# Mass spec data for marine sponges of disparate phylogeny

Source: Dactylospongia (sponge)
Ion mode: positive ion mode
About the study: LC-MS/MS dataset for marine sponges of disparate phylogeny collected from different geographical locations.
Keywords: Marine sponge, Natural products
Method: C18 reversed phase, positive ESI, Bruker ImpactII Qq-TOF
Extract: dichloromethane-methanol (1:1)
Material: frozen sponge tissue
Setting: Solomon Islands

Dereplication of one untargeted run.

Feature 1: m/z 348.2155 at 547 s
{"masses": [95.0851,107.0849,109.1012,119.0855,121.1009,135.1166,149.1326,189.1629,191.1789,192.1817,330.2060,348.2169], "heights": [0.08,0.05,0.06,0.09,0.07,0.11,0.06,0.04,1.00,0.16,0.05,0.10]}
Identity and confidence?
Ion formula C20H30NO4+; adduct and structure open.
Fragment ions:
  95.0851 C7H11+
  107.0849 C8H11+
  109.1012 C8H13+
  119.0855 C9H11+
  149.1326 C11H17+ loss of C9H13NO4
  189.1629 C14H21+ loss of C6H9NO4
  330.2060 C20H28NO3+ loss of H2O
  348.2169 C20H30NO4+ (precursor)

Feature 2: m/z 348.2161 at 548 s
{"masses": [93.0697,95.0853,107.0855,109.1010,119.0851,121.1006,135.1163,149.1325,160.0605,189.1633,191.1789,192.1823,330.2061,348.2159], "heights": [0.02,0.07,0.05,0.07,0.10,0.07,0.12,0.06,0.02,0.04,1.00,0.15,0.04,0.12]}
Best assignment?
Ion formula C20H30NO4+; adduct and structure open.
Fragment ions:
  95.0853 C7H11+
  107.0855 C8H11+
  109.1010 C8H13+
  119.0851 C9H11+
  149.1325 C11H17+ loss of C9H13NO4
  348.2159 C20H30NO4+ (precursor)

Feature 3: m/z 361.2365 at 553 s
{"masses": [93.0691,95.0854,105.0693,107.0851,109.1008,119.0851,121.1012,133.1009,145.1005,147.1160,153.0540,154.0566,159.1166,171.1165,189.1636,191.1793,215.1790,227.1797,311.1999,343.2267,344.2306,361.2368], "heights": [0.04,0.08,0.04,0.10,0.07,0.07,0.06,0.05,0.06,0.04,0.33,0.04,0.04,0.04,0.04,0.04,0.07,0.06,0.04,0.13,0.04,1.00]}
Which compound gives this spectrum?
Ion formula C22H33O4+; adduct and structure open.
Fragment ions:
  93.0691 C7H9+
  95.0854 C7H11+
  105.0693 C8H9+
  107.0851 C8H11+
  109.1008 C8H13+
  119.0851 C9H11+
  133.1009 C10H13+
  145.1005 C11H13+
  147.1160 C11H15+
  153.0540 C8H9O3+
  159.1166 C12H15+
  171.1165 C13H15+ loss of C9H18O4
  189.1636 C14H21+ loss of C8H12O4
  215.1790 C16H23+ loss of C6H10O4
  227.1797 C17H23+ loss of C5H10O4
  311.1999 C21H27O2+ loss of CH6O2
  343.2267 C22H31O3+ loss of H2O
  361.2368 C22H33O4+ (precursor)

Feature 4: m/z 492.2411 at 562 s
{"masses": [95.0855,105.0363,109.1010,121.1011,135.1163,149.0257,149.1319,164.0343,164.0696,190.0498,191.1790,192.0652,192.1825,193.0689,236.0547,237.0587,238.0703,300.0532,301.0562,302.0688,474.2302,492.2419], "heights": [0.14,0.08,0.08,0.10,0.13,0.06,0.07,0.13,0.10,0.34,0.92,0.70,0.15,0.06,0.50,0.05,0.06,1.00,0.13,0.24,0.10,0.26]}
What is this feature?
C26H38NO6S+; most likely C26H37NO6S as [M+H]+. No structure assigned. Class: Prenol lipids.
Fragment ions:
  95.0855 C7H11+
  105.0363 C4H9OS+
  109.1010 C8H13+
  149.1319 C11H17+
  164.0343 C8H6NO3+
  164.0696 C9H10NO2+
  190.0498 C10H8NO3+
  192.0652 C10H10NO3+
  236.0547 C11H10NO5+
  238.0703 C11H12NO5+
  300.0532 C12H14NO6S+ loss of C14H24
  302.0688 C12H16NO6S+ loss of C14H22
  474.2302 C26H36NO5S+ loss of H2O
  492.2419 C26H38NO6S+ (precursor)
Chance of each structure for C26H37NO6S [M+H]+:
  CC1=CCCC2C1(C)CCC(C)C2(C)CC1=C(O)C(=O)C=C(NC(CC[S+](C)[O-])C(=O)O)C1=O (in silico) 0.16
  none of these 0.84

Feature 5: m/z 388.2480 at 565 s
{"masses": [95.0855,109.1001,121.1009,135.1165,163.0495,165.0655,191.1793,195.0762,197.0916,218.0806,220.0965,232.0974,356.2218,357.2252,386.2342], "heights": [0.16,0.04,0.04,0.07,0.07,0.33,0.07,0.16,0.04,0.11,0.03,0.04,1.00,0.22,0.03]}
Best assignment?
C23H34NO4+; most likely C23H33NO4 as [M+H]+. No structure assigned.
Fragment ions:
  95.0855 C7H11+
  218.0806 C12H12NO3+ loss of C11H22O
  356.2218 C22H30NO3+ loss of CH4O

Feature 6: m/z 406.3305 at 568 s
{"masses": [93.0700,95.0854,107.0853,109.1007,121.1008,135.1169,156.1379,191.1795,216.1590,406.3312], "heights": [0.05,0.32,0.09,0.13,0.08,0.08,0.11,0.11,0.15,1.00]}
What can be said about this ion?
Ion formula C25H44NO3+; adduct and structure open.
Fragment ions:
  93.0700 C7H9+
  95.0854 C7H11+
  107.0853 C8H11+
  109.1007 C8H13+
  156.1379 C9H18NO+
  216.1590 C11H22NO3+ loss of C14H22
  406.3312 C25H44NO3+ (precursor)

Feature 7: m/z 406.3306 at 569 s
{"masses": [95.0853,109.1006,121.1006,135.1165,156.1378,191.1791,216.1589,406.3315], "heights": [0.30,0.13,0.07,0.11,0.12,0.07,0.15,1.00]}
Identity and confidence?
Ion formula C25H44NO3+; adduct and structure open.
Fragment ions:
  95.0853 C7H11+
  109.1006 C8H13+
  156.1378 C9H18NO+
  216.1589 C11H22NO3+ loss of C14H22
  406.3315 C25H44NO3+ (precursor)

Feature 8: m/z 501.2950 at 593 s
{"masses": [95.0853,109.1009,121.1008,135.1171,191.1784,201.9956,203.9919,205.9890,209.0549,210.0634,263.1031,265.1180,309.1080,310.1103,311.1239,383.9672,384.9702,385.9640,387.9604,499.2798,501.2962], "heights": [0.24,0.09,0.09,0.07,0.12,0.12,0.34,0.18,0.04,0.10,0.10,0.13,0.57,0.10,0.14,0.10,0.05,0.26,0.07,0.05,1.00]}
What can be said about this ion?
Ion formula C24H47NaO7P+; adduct and structure open. This ion alone may not settle the call.
Fragment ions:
  95.0853 C7H11+
  109.1009 C8H13+
  209.0549 C5H15NaO5P+
  501.2962 C24H47NaO7P+ (precursor)
